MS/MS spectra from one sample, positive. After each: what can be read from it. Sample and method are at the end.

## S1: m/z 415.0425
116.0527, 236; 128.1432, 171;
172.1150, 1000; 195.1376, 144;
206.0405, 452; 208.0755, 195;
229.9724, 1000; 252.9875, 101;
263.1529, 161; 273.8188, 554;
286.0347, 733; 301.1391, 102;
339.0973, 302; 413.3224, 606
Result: Unassigned. Retention 1753 s.

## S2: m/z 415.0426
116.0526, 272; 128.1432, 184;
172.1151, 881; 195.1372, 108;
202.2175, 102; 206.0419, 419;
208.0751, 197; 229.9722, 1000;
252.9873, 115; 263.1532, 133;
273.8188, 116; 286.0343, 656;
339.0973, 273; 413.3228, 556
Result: Unknown. Retention 1764 s.

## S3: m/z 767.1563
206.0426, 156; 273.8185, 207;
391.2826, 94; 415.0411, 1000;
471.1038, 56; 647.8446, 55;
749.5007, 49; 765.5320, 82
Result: Not annotated. Retention 1766 s.

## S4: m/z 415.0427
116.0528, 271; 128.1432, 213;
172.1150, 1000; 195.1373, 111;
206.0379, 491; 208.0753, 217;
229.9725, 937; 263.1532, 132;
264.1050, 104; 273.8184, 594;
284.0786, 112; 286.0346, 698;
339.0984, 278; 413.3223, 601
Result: Unknown. Retention 1774 s.

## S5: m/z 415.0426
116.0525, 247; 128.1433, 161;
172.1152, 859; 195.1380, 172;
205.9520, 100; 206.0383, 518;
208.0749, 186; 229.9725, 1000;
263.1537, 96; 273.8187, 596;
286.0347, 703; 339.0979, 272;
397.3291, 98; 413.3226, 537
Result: No confident match or formula. Retention 1779 s.

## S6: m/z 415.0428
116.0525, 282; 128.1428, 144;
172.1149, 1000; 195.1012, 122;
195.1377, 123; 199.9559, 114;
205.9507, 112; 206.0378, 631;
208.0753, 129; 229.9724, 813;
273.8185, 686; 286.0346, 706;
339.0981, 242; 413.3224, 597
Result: No annotation. Retention 1818 s.

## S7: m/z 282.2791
135.1164, 57 = C10H15+; 149.1322, 48 = C11H17+;
163.1479, 66; 177.1631, 56;
198.1844, 41 = C12H24NO+ (loss of C6H12); 206.0381, 121;
247.2412, 823 = C18H31+ (loss of H2O + NH3); 263.2361, 69;
265.2516, 1000 = C18H33O+ (loss of NH3); 273.8185, 148
Result: Composition C18H36NO+; not identified further. Retention 1821 s.

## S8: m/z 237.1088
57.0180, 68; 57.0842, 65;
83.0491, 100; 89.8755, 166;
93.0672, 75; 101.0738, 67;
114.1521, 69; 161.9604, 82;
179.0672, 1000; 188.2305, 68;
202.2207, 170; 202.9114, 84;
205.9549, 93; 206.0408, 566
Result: Not annotated. Retention 1889 s.

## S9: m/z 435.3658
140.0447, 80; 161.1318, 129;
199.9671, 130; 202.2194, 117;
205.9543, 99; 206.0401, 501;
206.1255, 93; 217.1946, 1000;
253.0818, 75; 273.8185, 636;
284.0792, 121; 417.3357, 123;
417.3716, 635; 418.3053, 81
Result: No annotation. Retention 1937 s.

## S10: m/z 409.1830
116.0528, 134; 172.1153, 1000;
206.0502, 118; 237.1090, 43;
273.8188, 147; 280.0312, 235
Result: No confident match or formula. Retention 1983 s.

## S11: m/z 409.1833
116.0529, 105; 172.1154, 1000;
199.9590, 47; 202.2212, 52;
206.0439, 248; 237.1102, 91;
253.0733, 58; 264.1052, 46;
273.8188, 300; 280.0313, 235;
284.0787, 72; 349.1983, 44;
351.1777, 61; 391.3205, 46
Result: No annotation. Retention 1991 s.

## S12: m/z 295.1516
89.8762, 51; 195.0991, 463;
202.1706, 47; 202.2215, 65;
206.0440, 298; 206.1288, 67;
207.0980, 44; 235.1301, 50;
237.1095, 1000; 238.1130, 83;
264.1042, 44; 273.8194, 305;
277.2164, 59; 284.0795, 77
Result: Not annotated. Retention 2039 s.

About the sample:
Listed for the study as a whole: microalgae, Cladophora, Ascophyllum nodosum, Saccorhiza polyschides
Mass spectrometer: LTQ Orbitrap
Preparation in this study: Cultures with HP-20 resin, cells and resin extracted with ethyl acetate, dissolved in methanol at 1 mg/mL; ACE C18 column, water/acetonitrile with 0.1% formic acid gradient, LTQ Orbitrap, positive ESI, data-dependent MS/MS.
Sample metadata: strain: CCAP 66-21A; extract: ethyl acetate; material: microalgal culture extract
Title: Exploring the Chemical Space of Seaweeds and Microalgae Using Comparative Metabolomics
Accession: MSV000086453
